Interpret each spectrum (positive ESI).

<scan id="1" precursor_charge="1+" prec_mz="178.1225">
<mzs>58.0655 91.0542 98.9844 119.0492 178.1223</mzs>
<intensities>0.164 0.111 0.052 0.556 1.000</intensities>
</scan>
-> The ion is C11H16NO+. Class: Benzene and substituted derivatives. Confidence 1.00. tR 9.8 min.
Peaks: 58.0655 C3H8N+; 91.0542 C7H7+ (C4H9NO lost); 119.0492 C8H7O+ (C3H9N lost); 178.1223 C11H16NO+ (precursor)
Candidates for C11H16NO [M]+, with the chance of each: (3-formylphenyl)methyl-trimethylazanium, C[N+](C)(C)Cc1cccc(C=O)c1: 18%; (2-formylphenyl)methyl-trimethylazanium, C[N+](C)(C)Cc1ccccc1C=O: 18%; trimethyl(phenacyl)azanium, C[N+](C)(C)CC(=O)c1ccccc1: 16%; (4-formylphenyl)methyl-trimethylazanium, C[N+](C)(C)Cc1ccc(C=O)cc1: 4%; something else: 44%

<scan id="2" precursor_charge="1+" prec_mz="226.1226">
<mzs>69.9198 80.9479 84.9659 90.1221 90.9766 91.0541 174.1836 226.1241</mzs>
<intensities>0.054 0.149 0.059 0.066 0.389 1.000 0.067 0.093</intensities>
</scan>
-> The ion is C15H16NO+. Confidence 0.98. tR 10.4 min.
Peaks: 91.0541 C7H7+; 226.1241 C15H16NO+ (precursor)

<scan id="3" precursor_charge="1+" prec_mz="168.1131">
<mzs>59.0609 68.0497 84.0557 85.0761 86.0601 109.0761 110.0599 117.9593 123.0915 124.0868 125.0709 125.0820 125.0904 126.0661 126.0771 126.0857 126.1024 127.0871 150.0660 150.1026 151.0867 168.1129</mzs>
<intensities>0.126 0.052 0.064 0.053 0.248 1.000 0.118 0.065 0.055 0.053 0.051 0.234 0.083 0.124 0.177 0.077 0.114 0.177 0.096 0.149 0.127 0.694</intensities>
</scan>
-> Ion C8H14N3O+, likely [M+H]+ of C8H13N3O; structure open. Confidence 0.85. tR 5.9 min.
Peaks: 59.0609 C2H7N2+; 68.0497 C4H6N+; 84.0557 C3H6N3+ (C5H8O lost); 85.0761 C4H9N2+ (C4H5NO lost); 86.0601 C4H8NO+ (C4H6N2 lost); 109.0761 C6H9N2+ (C2H5NO lost); 110.0599 C6H8NO+ (C2H6N2 lost); 123.0915 C7H11N2+ (CH3NO lost); 124.0868 C6H10N3+ (C2H4O lost); 125.0709 C6H9N2O+ (C2H5N lost); 126.0661 C5H8N3O+ (C3H6 lost); 126.1024 C6H12N3+ (C2H2O lost); 127.0871 C6H11N2O+ (C2H3N lost); 150.1026 C8H12N3+ (H2O lost); 151.0867 C8H11N2O+ (NH3 lost); 168.1129 C8H14N3O+ (precursor)

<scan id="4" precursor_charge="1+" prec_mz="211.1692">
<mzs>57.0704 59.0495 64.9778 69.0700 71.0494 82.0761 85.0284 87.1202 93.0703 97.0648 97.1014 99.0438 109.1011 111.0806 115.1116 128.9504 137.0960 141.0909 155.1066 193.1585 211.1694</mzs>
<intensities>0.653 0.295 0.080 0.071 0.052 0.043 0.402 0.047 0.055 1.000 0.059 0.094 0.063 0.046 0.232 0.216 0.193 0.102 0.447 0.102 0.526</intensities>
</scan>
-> The ion is C13H23O2+. Class: Organooxygen compounds. Confidence 0.99. tR 10.5 min.
Peaks: 57.0704 C4H9+; 59.0495 C3H7O+; 69.0700 C5H9+; 71.0494 C4H7O+; 85.0284 C4H5O2+; 93.0703 C7H9+; 97.0648 C6H9O+; 97.1014 C7H13+; 99.0438 C5H7O2+; 109.1011 C8H13+; 111.0806 C7H11O+; 115.1116 C7H15O+ (C6H8O lost); 137.0960 C9H13O+ (C4H10O lost); 141.0909 C8H13O2+ (C5H10 lost); 155.1066 C9H15O2+ (C4H8 lost); 193.1585 C13H21O+ (H2O lost); 211.1694 C13H23O2+ (precursor)

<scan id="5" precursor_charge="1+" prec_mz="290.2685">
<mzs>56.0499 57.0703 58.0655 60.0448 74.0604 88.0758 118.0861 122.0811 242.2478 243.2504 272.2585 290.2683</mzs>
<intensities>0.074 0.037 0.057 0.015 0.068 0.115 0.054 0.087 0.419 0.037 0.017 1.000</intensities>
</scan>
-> Ion C16H36NO3+, likely [M+H]+ of C16H35NO3; structure open. Class: Organonitrogen compounds. Confidence 0.90. tR 10.3 min.
Peaks: 56.0499 C3H6N+; 57.0703 C4H9+; 58.0655 C3H8N+; 74.0604 C3H8NO+; 88.0758 C4H10NO+; 118.0861 C5H12NO2+; 122.0811 C4H12NO3+; 242.2478 C15H32NO+ (CH4O2 lost); 272.2585 C16H34NO2+ (H2O lost); 290.2683 C16H36NO3+ (precursor)
Candidates for C16H35NO3 [M+H]+, with the chance of each: N,N-bis(2-hydroxyethyl)dodecan-1-amine oxide, CCCCCCCCCCCC[N+]([O-])(CCO)CCO: 49%; something else: 51%

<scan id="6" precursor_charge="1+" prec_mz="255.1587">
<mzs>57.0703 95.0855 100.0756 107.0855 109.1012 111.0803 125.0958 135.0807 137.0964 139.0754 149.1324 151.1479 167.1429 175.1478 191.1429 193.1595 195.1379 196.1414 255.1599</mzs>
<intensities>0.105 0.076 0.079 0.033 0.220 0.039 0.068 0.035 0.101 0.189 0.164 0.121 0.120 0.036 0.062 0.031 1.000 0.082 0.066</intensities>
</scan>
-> The ion is C14H23O4+. Confidence 0.99. tR 10.3 min.
Peaks: 57.0703 C4H9+; 95.0855 C7H11+; 109.1012 C8H13+; 125.0958 C8H13O+; 137.0964 C9H13O+; 139.0754 C8H11O2+; 149.1324 C11H17+; 151.1479 C11H19+; 167.1429 C11H19O+ (C3H4O3 lost); 191.1429 C13H19O+ (CH2O2 + H2O lost); 195.1379 C12H19O2+ (C2H4O2 lost); 255.1599 C14H23O4+ (precursor)

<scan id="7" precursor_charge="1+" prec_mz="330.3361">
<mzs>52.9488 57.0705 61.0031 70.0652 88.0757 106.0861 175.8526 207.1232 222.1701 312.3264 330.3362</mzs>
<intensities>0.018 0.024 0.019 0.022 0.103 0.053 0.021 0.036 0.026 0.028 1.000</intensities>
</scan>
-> The ion is C20H44NO2+. Confidence 1.00. tR 10.6 min.
Peaks: 57.0705 C4H9+; 312.3264 C20H42NO+ (H2O lost); 330.3362 C20H44NO2+ (precursor)

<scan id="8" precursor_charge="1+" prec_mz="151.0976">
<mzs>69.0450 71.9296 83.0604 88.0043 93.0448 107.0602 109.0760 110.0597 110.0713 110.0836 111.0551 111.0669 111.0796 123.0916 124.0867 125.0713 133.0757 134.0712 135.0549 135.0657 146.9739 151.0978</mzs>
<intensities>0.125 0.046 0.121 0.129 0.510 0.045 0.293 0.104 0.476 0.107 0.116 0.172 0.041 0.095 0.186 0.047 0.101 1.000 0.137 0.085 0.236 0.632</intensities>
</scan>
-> The ion is C7H11N4+. Confidence 0.99. tR 5.9 min.
Peaks: 69.0450 C3H5N2+ (C4H6N2 lost); 83.0604 C4H7N2+ (C3H4N2 lost); 93.0448 C5H5N2+ (C2H6N2 lost); 107.0602 C6H7N2+ (CH4N2 lost); 109.0760 C6H9N2+ (CH2N2 lost); 110.0713 C5H8N3+ (C2H3N lost); 111.0669 C4H7N4+ (C3H4 lost); 124.0867 C6H10N3+ (HCN lost); 134.0712 C7H8N3+ (NH3 lost); 135.0657 C6H7N4+ (CH4 lost); 151.0978 C7H11N4+ (precursor)

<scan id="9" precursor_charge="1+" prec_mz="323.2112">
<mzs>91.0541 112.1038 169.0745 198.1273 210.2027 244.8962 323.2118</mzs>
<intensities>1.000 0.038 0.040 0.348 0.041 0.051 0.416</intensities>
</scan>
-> Ion C21H27N2O+, likely [M+H]+ of C21H26N2O; structure open. Confidence 0.96. tR 10.5 min.
Peaks: 91.0541 C7H7+; 198.1273 C14H16N+; 323.2118 C21H27N2O+ (precursor)
Candidates for C21H26N2O [M+H]+, with the chance of each: CCC(=O)N(c1ccccc1)C1CCN(Cc2ccccc2)CC1: 33%; 3-Cyclohexyl-1,1-dibenzylurea, O=C(NC1CCCCC1)N(Cc1ccccc1)Cc1ccccc1: 4%; something else: 63%

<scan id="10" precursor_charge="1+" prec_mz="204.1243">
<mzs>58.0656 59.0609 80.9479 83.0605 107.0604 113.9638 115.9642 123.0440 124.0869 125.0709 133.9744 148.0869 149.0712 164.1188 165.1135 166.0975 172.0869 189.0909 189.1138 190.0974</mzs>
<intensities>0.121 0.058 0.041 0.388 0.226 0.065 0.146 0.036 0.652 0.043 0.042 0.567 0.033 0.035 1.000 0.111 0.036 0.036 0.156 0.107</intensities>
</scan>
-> Best ion formula, uncertain: C10H14N5+. Confidence 0.58. tR 5.9 min.
Peaks: 58.0656 C3H8N+; 59.0609 C2H7N2+; 83.0605 C4H7N2+; 107.0604 C6H7N2+ (C4H7N3 lost); 124.0869 C6H10N3+ (C4H4N2 lost); 148.0869 C8H10N3+ (C2H4N2 lost); 165.1135 C8H13N4+ (C2HN lost)

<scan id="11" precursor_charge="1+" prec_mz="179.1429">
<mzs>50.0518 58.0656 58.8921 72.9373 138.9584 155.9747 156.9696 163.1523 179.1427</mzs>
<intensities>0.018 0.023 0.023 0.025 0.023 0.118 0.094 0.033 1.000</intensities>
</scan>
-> Not annotated. tR 9.9 min.

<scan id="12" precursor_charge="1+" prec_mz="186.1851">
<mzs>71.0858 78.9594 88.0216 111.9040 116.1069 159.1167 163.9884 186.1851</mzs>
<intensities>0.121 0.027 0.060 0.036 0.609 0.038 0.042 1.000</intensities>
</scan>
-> Ion C11H24NO+, likely [M+H]+ of C11H23NO; structure open. Confidence 0.96. tR 10.5 min.
Peaks: 71.0858 C5H11+; 116.1069 C6H14NO+ (C5H10 lost); 186.1851 C11H24NO+ (precursor)
Candidates for C11H23NO [M+H]+, with the chance of each: CCC(C)CNC(=O)C(C)C(C)C (in silico): 12%; N-[(2S)-2-methylbutyl]hexanamide, CCCCCC(=O)NCC(C)CC: 8%; 3-methyl-N-(2-methylbutyl)pentanamide, CCC(C)CNC(=O)CC(C)CC: 8%; N-pentylhexanamide, CCCCCNC(=O)CCCCC: 7%; something else: 65%

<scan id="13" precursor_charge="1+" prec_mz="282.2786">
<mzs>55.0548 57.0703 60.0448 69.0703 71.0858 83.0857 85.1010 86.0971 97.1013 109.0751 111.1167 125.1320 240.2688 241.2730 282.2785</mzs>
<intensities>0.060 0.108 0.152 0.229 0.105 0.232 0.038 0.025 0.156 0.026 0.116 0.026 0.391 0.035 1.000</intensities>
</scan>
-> The ion is C18H36NO+. Confidence 1.00. tR 5.9 min.
Peaks: 55.0548 C4H7+; 57.0703 C4H9+; 60.0448 C2H6NO+; 69.0703 C5H9+; 71.0858 C5H11+; 83.0857 C6H11+; 85.1010 C6H13+; 86.0971 C5H12N+; 97.1013 C7H13+; 111.1167 C8H15+; 125.1320 C9H17+; 240.2688 C16H34N+ (C2H2O lost); 282.2785 C18H36NO+ (precursor)
Candidates, with the chance of each: N-[(E)-hexadec-2-enyl]acetamide, CCCCCCCCCCCCCC=CCNC(C)=O as [M+H]+: 44%; N-[(2S,3R)-3-hydroxyhexadecan-2-yl]acetamide, CCCCCCCCCCCCCC(O)C(C)NC(C)=O as [M+H-H2O]+: 8%; something else: 48%

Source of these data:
Acquired on: Q Exactive
Run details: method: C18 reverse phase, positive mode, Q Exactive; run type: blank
Study: ONR Primary - plasma
MassIVE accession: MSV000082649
